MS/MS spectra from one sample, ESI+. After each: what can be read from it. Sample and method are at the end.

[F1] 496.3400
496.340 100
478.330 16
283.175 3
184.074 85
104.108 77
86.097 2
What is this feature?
LPC 16:0, C24H50NO7P, [M+H]+; lysophosphatidylcholine by its class-specific fragments. Branching and the place of the chain on the backbone are not determined. Retention time: 14.8 min.
Fragment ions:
- 496.340: C24H51NO7P+ precursor
- 478.330: C24H49NO6P+
- 104.108: C5H14NO+

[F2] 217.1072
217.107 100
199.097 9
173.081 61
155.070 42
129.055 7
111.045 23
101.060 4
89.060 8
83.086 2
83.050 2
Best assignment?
Ion formula C10H17O5+; adduct and structure open. Confidence 0.99. Retention time: 14.9 min.
Fragment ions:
- 217.107: C10H17O5+ precursor
- 199.097: C10H15O4+
- 173.081: C8H13O4+
- 155.070: C8H11O3+
- 129.055: C6H9O3+
- 111.045: C6H7O2+
- 101.060: C5H9O2+
- 89.060: C4H9O2+

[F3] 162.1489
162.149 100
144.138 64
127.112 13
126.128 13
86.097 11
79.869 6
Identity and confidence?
Ion formula C8H20NO2+; adduct and structure open. Confidence 0.99. Retention time: 15.0 min.
Fragment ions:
- 162.149: C8H20NO2+ precursor
- 144.138: C8H18NO+
- 127.112: C8H15O+
- 126.128: C8H16N+
- 86.097: C5H12N+

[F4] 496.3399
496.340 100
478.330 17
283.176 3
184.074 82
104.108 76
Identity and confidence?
LPC 16:0, C24H50NO7P, [M+H]+; lysophosphatidylcholine by its class-specific fragments. Retention time: 15.0 min.
Fragment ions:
- 496.340: C24H51NO7P+ precursor
- 478.330: C24H49NO6P+
- 104.108: C5H14NO+

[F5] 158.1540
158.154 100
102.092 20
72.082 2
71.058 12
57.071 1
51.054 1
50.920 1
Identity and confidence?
C9H20NO+; most likely C9H19NO as [M+H]+. No structure assigned. Confidence 0.92. Retention time: 15.1 min.
Fragment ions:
- 158.154: C9H20NO+ precursor
- 102.092: C5H12NO+
- 72.082: C4H10N+
- 57.071: C4H9+

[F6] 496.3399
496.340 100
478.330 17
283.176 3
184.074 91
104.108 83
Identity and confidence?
Fragments are those of a lysophosphatidylcholine. Mass fits LPC 16:0, C24H50NO7P, as [M+H]+. Retention time: 15.2 min.
Fragment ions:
- 496.340: C24H51NO7P+ precursor
- 478.330: C24H49NO6P+
- 104.108: C5H14NO+

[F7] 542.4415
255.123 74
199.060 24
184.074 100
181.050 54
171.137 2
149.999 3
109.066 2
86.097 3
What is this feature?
No confident match or formula. Retention time: 15.2 min.

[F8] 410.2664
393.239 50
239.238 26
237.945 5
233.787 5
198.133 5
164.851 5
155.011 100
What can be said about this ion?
Unknown. Retention time: 15.2 min.

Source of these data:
MS platform: Q Exactive
Study design: LC-MS/MS data from mouse whole brain lipid extracts and lipid standard mixes were acquired to support FDR-controlled metabolite annotation for imaging mass spectrometry. The runs differ mainly in collision energy and sample type (brain extract vs standard mix).
Preparation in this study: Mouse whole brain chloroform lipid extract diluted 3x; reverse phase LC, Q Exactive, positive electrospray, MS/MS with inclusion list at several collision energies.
Run details: material: lipid standard mix; run type: standard
Dataset: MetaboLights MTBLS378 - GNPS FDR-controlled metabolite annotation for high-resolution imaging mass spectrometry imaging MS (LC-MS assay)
Keywords: GNPS Metabolomics MetaboLights
